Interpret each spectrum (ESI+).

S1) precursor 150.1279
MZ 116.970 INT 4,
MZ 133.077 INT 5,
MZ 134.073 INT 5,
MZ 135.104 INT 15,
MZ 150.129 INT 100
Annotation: Ion formula C10H16N+; adduct and structure open. Retention 11.4 min.

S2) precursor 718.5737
MZ 87.048 INT 2,
MZ 125.000 INT 5 [C2H6O4P+],
MZ 184.075 INT 100,
MZ 185.078 INT 4,
MZ 186.079 INT 3,
MZ 574.486 INT 3,
MZ 577.519 INT 5,
MZ 715.539 INT 3,
MZ 716.527 INT 3,
MZ 718.576 INT 26 [C40H81NO7P+ precursor]
Annotation: ether phosphatidylcholine; PC O-32:1; C40H80NO7P; [M+H]+. Sum composition; the individual chains are not resolved. Retention 10.5 min.

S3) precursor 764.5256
MZ 125.000 INT 4,
MZ 184.075 INT 100,
MZ 185.077 INT 10,
MZ 313.273 INT 3,
MZ 478.327 INT 3,
MZ 577.522 INT 20 [C37H69O4+],
MZ 578.525 INT 9,
MZ 623.505 INT 23 [C41H67O4+],
MZ 624.506 INT 9,
MZ 625.517 INT 7,
MZ 760.587 INT 10,
MZ 761.589 INT 15,
MZ 762.600 INT 20,
MZ 764.526 INT 12 [C43H75NO8P+ precursor]
Annotation: Ion formula C43H75NO8P+; adduct and structure open. Class: Glycerophospholipids. Retention 11.0 min.

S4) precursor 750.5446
MZ 146.983 INT 43,
MZ 184.075 INT 100,
MZ 185.079 INT 17,
MZ 364.258 INT 12,
MZ 385.276 INT 48,
MZ 551.495 INT 18,
MZ 607.522 INT 11 [C38H72O3P+],
MZ 609.525 INT 44,
MZ 610.531 INT 17,
MZ 697.482 INT 12,
MZ 747.602 INT 18,
MZ 748.532 INT 35,
MZ 748.618 INT 12,
MZ 750.547 INT 52 [C43H77NO7P+ precursor]
Annotation: Ion formula C43H77NO7P+; adduct and structure open. Class: Glycerophospholipids. Retention 11.5 min.

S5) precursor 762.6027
MZ 125.000 INT 3,
MZ 184.074 INT 100,
MZ 185.077 INT 6,
MZ 577.519 INT 13 [C37H69O4+],
MZ 578.522 INT 5,
MZ 623.507 INT 3,
MZ 759.579 INT 3,
MZ 760.585 INT 16,
MZ 762.601 INT 16 [C42H85NO8P+ precursor]
Annotation: [M+H]+ of PC 34:0, C42H84NO8P (rule-based lipid annotation). Only the total of carbons and double bonds is known. Retention 10.4 min.

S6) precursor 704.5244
MZ 86.097 INT 3,
MZ 125.000 INT 6 [C2H6O4P+],
MZ 184.075 INT 100,
MZ 185.076 INT 9,
MZ 313.278 INT 4,
MZ 563.538 INT 4,
MZ 701.386 INT 2,
MZ 701.522 INT 2,
MZ 704.523 INT 17 [C38H75NO8P+ precursor]
Annotation: PC 30:1, C38H74NO8P, [M+H]+; phosphatidylcholine by its class-specific fragments. Retention 11.4 min.

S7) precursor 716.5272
MZ 87.044 INT 9 [C4H7O2+],
MZ 121.101 INT 4,
MZ 184.076 INT 52,
MZ 185.067 INT 3,
MZ 203.133 INT 4,
MZ 265.255 INT 6 [C18H33O+],
MZ 280.267 INT 4,
MZ 308.297 INT 8 [C20H38NO+],
MZ 311.258 INT 4 [C19H35O3+],
MZ 575.421 INT 5,
MZ 575.505 INT 100 [C37H67O4+],
MZ 576.514 INT 36 [C33H71NO4P+],
MZ 577.509 INT 9,
MZ 714.506 INT 6
Annotation: Ion formula C39H75NO8P+; adduct and structure open. Class: Glycerophospholipids. Retention 11.2 min.

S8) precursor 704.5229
MZ 125.001 INT 5 [C2H6O4P+],
MZ 184.074 INT 100 [C5H15NO4P+],
MZ 185.078 INT 6,
MZ 186.078 INT 2,
MZ 564.535 INT 2,
MZ 704.521 INT 21 [C38H75NO8P+ precursor]
Annotation: phosphatidylcholine; PC 30:1; C38H74NO8P; [M+H]+. Sum composition; the individual chains are not resolved. Retention 11.4 min.

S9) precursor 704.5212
MZ 125.003 INT 2,
MZ 184.074 INT 100 [C5H15NO4P+],
MZ 185.078 INT 8,
MZ 206.135 INT 2,
MZ 704.522 INT 14 [C38H75NO8P+ precursor]
Annotation: phosphatidylcholine; PC 30:1; C38H74NO8P; [M+H]+. Retention 11.5 min.

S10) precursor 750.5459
MZ 146.982 INT 30,
MZ 184.075 INT 100,
MZ 364.266 INT 15,
MZ 385.275 INT 43,
MZ 386.281 INT 15,
MZ 573.485 INT 12,
MZ 609.528 INT 93 [C41H69O3+],
MZ 610.533 INT 25,
MZ 697.484 INT 12,
MZ 746.602 INT 11,
MZ 747.612 INT 23,
MZ 748.529 INT 22,
MZ 748.598 INT 14,
MZ 750.546 INT 69 [C43H77NO7P+ precursor]
Annotation: Ion formula C43H77NO7P+; adduct and structure open. Class: Glycerophospholipids. Retention 11.6 min.

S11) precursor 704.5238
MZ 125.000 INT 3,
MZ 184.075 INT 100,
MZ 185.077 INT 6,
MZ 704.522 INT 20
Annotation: Level 3: PC 30:1 | C38H74NO8P | [M+H]+. Sum composition; the individual chains are not resolved. Retention 11.4 min.

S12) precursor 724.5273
MZ 184.074 INT 16 [C5H15NO4P+],
MZ 203.182 INT 8 [C15H23+],
MZ 266.286 INT 7 [C18H36N+],
MZ 279.272 INT 8 [C19H35O+],
MZ 361.276 INT 77 [C23H37O3+],
MZ 362.279 INT 21,
MZ 364.262 INT 38,
MZ 365.268 INT 7,
MZ 484.280 INT 9 [C25H43NO6P+],
MZ 583.510 INT 29 [C39H67O3+],
MZ 584.511 INT 14,
MZ 585.516 INT 5,
MZ 721.594 INT 4,
MZ 724.528 INT 100 [C41H75NO7P+ precursor]
Annotation: Ion formula C41H75NO7P+; adduct and structure open. Class: Glycerophospholipids. Retention 11.6 min.

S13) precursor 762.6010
MZ 125.001 INT 5 [C2H6O4P+],
MZ 184.075 INT 100,
MZ 185.079 INT 7,
MZ 577.524 INT 13 [C37H69O4+],
MZ 578.525 INT 6,
MZ 623.505 INT 3,
MZ 624.504 INT 2,
MZ 759.574 INT 4,
MZ 760.583 INT 17,
MZ 762.601 INT 20 [C42H85NO8P+ precursor]
Annotation: PC 34:0, C42H84NO8P, [M+H]+; phosphatidylcholine by its class-specific fragments. Retention 10.5 min.

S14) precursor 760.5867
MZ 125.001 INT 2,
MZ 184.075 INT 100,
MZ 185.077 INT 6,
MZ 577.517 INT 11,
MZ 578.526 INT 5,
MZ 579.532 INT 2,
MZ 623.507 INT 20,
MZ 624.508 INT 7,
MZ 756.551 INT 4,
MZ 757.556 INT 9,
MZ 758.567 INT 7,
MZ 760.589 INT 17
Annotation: phosphatidylcholine; PC 34:1; C42H82NO8P; [M+H]+. Retention 10.9 min.

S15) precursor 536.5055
MZ 133.094 INT 3,
MZ 250.256 INT 8 [C17H32N+],
MZ 256.266 INT 4,
MZ 257.796 INT 3,
MZ 262.255 INT 100 [C18H32N+],
MZ 263.259 INT 14,
MZ 280.266 INT 16 [C18H34NO+],
MZ 282.277 INT 5,
MZ 299.306 INT 3,
MZ 500.487 INT 3,
MZ 518.492 INT 81 [C34H64NO2+],
MZ 519.502 INT 24,
MZ 521.493 INT 3,
MZ 521.583 INT 3
Annotation: Likely formula C34H65NO3 ([M+H]+, ion C34H66NO3+). Class: Sphingolipids. Retention 11.3 min.

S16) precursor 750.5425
MZ 146.983 INT 18,
MZ 184.074 INT 100 [C5H15NO4P+],
MZ 185.079 INT 12,
MZ 385.277 INT 25,
MZ 386.282 INT 10,
MZ 551.509 INT 8 [C35H67O4+],
MZ 609.526 INT 80 [C41H69O3+],
MZ 610.528 INT 38,
MZ 697.482 INT 17,
MZ 746.606 INT 9,
MZ 747.609 INT 15,
MZ 748.524 INT 16,
MZ 748.622 INT 9,
MZ 750.544 INT 87 [C43H77NO7P+ precursor]
Annotation: Ion formula C43H77NO7P+; adduct and structure open. Class: Glycerophospholipids. Retention 11.6 min.

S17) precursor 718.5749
MZ 125.001 INT 4,
MZ 184.075 INT 100,
MZ 185.080 INT 2,
MZ 577.528 INT 5 [C34H74O4P+],
MZ 715.512 INT 2,
MZ 716.530 INT 2,
MZ 718.575 INT 25 [C40H81NO7P+ precursor]
Annotation: [M+H]+ of PC O-32:1, C40H80NO7P (rule-based lipid annotation). Retention 10.5 min.

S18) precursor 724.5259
MZ 184.076 INT 50,
MZ 264.269 INT 12 [C18H34N+],
MZ 274.087 INT 8,
MZ 279.272 INT 10 [C19H35O+],
MZ 361.276 INT 90 [C23H37O3+],
MZ 362.278 INT 16,
MZ 364.262 INT 52,
MZ 365.268 INT 8,
MZ 484.290 INT 8,
MZ 485.280 INT 7,
MZ 583.508 INT 30 [C39H67O3+],
MZ 584.517 INT 13 [C35H71NO3P+],
MZ 721.592 INT 16,
MZ 724.527 INT 100 [C41H75NO7P+ precursor]
Annotation: Ion formula C41H75NO7P+; adduct and structure open. Class: Glycerophospholipids. Retention 11.6 min.

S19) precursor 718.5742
MZ 125.000 INT 6 [C2H6O4P+],
MZ 184.075 INT 100,
MZ 185.078 INT 5,
MZ 574.489 INT 2,
MZ 577.523 INT 5 [C37H69O4+],
MZ 578.526 INT 4,
MZ 716.558 INT 3,
MZ 718.576 INT 23 [C40H81NO7P+ precursor]
Annotation: ether phosphatidylcholine; PC O-32:1; C40H80NO7P; [M+H]+. Retention 10.5 min.

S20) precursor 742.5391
MZ 121.106 INT 6,
MZ 125.000 INT 6 [C2H6O4P+],
MZ 164.006 INT 7,
MZ 184.076 INT 100,
MZ 185.073 INT 9,
MZ 186.078 INT 6,
MZ 265.256 INT 9 [C18H33O+],
MZ 535.470 INT 6,
MZ 599.494 INT 8,
MZ 601.526 INT 39 [C39H69O4+],
MZ 602.529 INT 21 [C35H73NO4P+],
MZ 703.473 INT 7,
MZ 740.518 INT 7,
MZ 742.536 INT 37 [C41H77NO8P+ precursor]
Annotation: Ion formula C41H77NO8P+; adduct and structure open. Class: Glycerophospholipids. Retention 11.7 min.

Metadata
Organism: Mus musculus
Mass spectrometer: Bruker impact HD (Q-TOF)
Time: embryonic day 17.5
Material: fetal brain
Study: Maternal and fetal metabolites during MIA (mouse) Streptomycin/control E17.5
Tags: microbiome, fetomaternal, pregnancy, antibiotics
Accession: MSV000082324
